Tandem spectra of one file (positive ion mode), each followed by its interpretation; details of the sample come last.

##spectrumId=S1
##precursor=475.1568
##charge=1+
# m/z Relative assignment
475.157 1000 C22H28NaO10+ precursor
445.147 208 C21H26NaO9+ loss of CH2O
205.048 148 C9H10NaO4+
250.082 128 C11H15NaO5+•
248.067 119
218.055 64 C10H11NaO4+•
249.072 23
203.067 22 C10H12NaO3+
314.096 19
106.859 17
191.123 16
56.972 15
92.023 14
Call: Ion C22H28NaO10+, likely [M+Na]+ of C22H28O10; structure open. Eluted at 2.9 min.
Structure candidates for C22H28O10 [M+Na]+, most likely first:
- COc1cc(C(O)C(CO)Oc2c(OC)cc(C(=O)CCO)cc2OC)cc(OC)c1O (in silico) (0.11)
- COc1cc(C(O)C(CO)Oc2c(OC)cc(C3OC3CO)cc2OC)cc(OC)c1O (in silico) (0.03)
- none of these (0.86)

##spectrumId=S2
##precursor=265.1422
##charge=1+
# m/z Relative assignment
265.142 1000 C15H21O4+ precursor
205.122 220 C13H17O2+ loss of C2H4O2
99.044 163 C5H7O2+
247.132 148 C15H19O3+ loss of H2O
207.101 86 C12H15O3+ loss of C3H6O
123.080 83 C8H11O+
187.111 73 C13H15O+ loss of C2H6O3
109.065 68 C7H9O+
159.117 67 C12H15+
93.070 58 C7H9+
145.101 55 C11H13+
71.049 52 C4H7O+
119.085 52 C9H11+
135.080 49 C9H11O+
189.091 46 C12H13O2+ loss of C3H8O2
137.096 46 C9H13O+
201.127 46 C14H17O+ loss of CH2O2 + H2O
229.121 46 C15H17O2+ loss of 2 H2O
163.112 45 C11H15O+
165.091 45 C10H13O2+
161.096 44 C11H13O+
121.065 40 C8H9O+
Call: Composition C15H21O4+; not identified further. Eluted at 2.9 min.

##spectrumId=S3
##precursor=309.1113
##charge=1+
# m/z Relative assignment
211.075 1000 C14H11O2+ loss of C5H6O2
225.091 448 C15H13O2+ loss of C4H4O2
263.106 178 C18H15O2+ loss of CH2O2
291.100 138
212.078 77
249.091 74 C17H13O2+ loss of C2H4O2
245.096 54 C18H13O+ loss of CH2O2 + H2O
223.076 50
273.091 49 C19H13O2+ loss of 2 H2O
207.081 36
277.069 36
183.080 35
226.094 32
291.159 31
125.059 28
99.044 25
181.049 24
Call: Composition C19H17O4+; not identified further. Eluted at 2.8 min.

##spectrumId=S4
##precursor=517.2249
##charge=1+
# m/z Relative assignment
517.225 1000 C22H38NaO12+ precursor
365.106 143
355.174 27 C18H27O7+
208.095 17
294.279 14
84.092 10
Call: Composition C22H38NaO12+; not identified further. Eluted at 2.9 min.

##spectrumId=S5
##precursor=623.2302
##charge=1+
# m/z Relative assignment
234.086 1000 C11H15NaO4+•
623.232 582 C28H40NaO14+ precursor
205.047 568 C9H10NaO4+
461.178 424 C22H30NaO9+
381.115 297 C16H22NaO9+
395.132 276 C17H24NaO9+
249.073 240 C11H14NaO5+
247.095 71 C14H15O4+
444.362 63
566.884 62
145.041 50
150.129 49
Call: Ion C28H40NaO14+, likely [M+Na]+ of C28H40O14; structure open. Class: Lignan glycosides. Eluted at 2.9 min.
Structure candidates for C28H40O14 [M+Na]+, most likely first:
- COc1cc(CCCO)cc(OC)c1OC(CO)C(O)c1cc(OC)c(OC2OC(CO)C(O)C(O)C2O)c(OC)c1 (in silico) (0.16)
- none of these (0.84)

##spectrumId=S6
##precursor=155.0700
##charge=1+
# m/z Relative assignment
140.047 1000 C7H8O3+•
113.964 507
72.937 387
95.049 385 C6H7O+ loss of C2H4O2
131.974 298
123.044 294 C7H7O2+ loss of CH4O
90.948 124
125.023 96 C6H5O3+ loss of C2H6
155.070 72 C8H11O3+ precursor
109.065 60 C7H9O+ loss of CH2O2
71.049 57 C4H7O+ loss of C4H4O2
67.055 46 C5H7+ loss of C3H4O3
141.050 45
97.065 44 C6H9O+ loss of C2H2O2
53.039 42 C4H5+
99.044 42 C5H7O2+ loss of C3H4O
81.070 35
127.039 34
95.085 33
127.112 31
109.101 31
111.044 30
Call: Composition C8H11O3+; not identified further. May be an in-source fragment. Eluted at 2.8 min.

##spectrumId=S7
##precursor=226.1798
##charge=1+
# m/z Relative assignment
226.180 1000 C13H24NO2+ precursor
116.070 817 C5H10NO2+
98.060 533 C5H8NO+
87.044 97 C4H7O2+
70.065 66 C4H8N+
140.143 28
86.060 19
Call: Composition C13H24NO2+; not identified further. Eluted at 2.9 min.
Structure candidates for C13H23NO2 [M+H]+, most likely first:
- CC(C)(C)C1=CCN(CCCC(=O)O)CC1 (in silico) (0.13)
- none of these (0.87)

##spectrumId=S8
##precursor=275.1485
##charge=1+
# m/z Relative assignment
109.101 1000 C8H13+
173.117 980 C9H17O3+
67.054 388 C5H7+
155.106 350 C9H15O2+
275.147 344 C13H23O6+ precursor
119.085 170 C9H11+
189.127 145
137.096 121 C9H13O+
95.085 96 C7H11+
57.034 91 C3H5O+
93.070 48 C7H9+
81.070 45 C6H9+
91.054 41 C7H7+
111.080 40 C7H11O+
109.064 40
83.085 40
174.120 39
71.049 35
110.104 35
59.049 30
229.142 30
247.095 30
Call: Ion formula probably C13H23O6+. Eluted at 2.9 min.

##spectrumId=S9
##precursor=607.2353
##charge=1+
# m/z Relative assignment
607.234 1000 C28H40NaO13+ precursor
189.052 990 C9H10NaO3+
445.183 661 C22H30NaO8+
444.176 101 C22H29NaO8+•
190.058 73
291.121 72 C14H20NaO5+
215.179 57 C16H23+
295.781 53
74.053 47
Call: Ion C28H40NaO13+, likely [M+Na]+ of C28H40O13; structure open. Class: Lignan glycosides. Eluted at 2.9 min.
Structure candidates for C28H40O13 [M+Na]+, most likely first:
- COc1cc(CC(CO)C(CO)Cc2cc(OC)c(OC3OC(CO)C(O)C(O)C3O)c(OC)c2)cc(OC)c1O (0.45)
- COCC(Cc1cc(OC)c(O)c(OC)c1)C(COC1OC(CO)C(O)C(O)C1O)Cc1cc(O)c(O)c(OC)c1 (0.04)
- COc1cc(CC(CO)C(COC2OC(CO)C(O)C(O)C2O)Cc2cc(OC)c(O)c(OC)c2)cc(OC)c1O (0.03)
- none of these (0.48)

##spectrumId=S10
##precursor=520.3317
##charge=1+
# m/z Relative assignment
89.060 1000 C4H9O2+ from *CCOCCO
133.086 552 C6H13O3+ from *CCOCCOCCO
177.112 144 C8H17O4+ from *CCOCCOCCOCCO
87.044 77 C4H7O2+
503.305 22 C22H47O12+ loss of NH3
Call: [M+NH4]+ of undecaethylene glycol (C22H46O12); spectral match. OCCOCCOCCOCCOCCOCCOCCOCCOCCOCCOCCO. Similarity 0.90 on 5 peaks. Eluted at 2.9 min.

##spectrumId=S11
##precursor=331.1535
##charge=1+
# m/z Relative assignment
151.075 1000 C9H11O2+
98.975 580
137.059 557 C8H9O2+
249.112 550 C14H17O4+ loss of C5H6O
167.070 535 C9H11O3+
158.996 479
189.091 460 C12H13O2+
116.986 418
227.106 358 C15H15O2+
287.127 326 C17H19O4+ loss of C2H4O
255.102 291
177.007 276
163.075 224 C10H11O2+
187.075 217 C12H11O2+
134.996 215
320.102 187
151.039 166 C8H7O3+
195.080 148 C14H11O+
149.060 142 C9H9O2+
157.065 96 C11H9O+
285.111 94
123.044 92 C7H7O2+
Call: Ion C19H23O5+, likely [M+H]+ of C19H22O5; structure open. Eluted at 2.8 min.

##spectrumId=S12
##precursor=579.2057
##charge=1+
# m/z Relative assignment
167.070 1000 C9H11O3+
181.049 226 C9H9O4+
173.060 188 C11H9O2+
387.145 165 C21H23O7+
579.208 164 C28H35O13+ precursor
233.080 107 C13H13O4+
417.154 105 C22H25O8+
235.097 83 C13H15O4+
205.086 66 C12H13O3+
219.064 56
220.071 53
145.065 33
Call: Composition C28H35O13+; not identified further. Class: Lignan glycosides. Eluted at 2.8 min.
Structure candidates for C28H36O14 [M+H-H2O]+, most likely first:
- COc1cc(C2OCC3(OC4OC(CO)C(O)C(O)C4O)C(c4cc(OC)c(O)c(OC)c4)OCC23)cc(OC)c1O (0.15)
- none of these (0.85)

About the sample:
Organism or sample type: Homo sapiens
Mass spectrometer: Q Exactive
Preparation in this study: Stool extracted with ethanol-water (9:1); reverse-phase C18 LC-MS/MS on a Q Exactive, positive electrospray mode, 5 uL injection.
Time: visit 2
Extract: ethanol-water (9:1)
Method: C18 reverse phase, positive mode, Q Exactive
Treatment: sleep restriction/sleep loss
Material: stool
Study: ONR Primary - Stool
MassIVE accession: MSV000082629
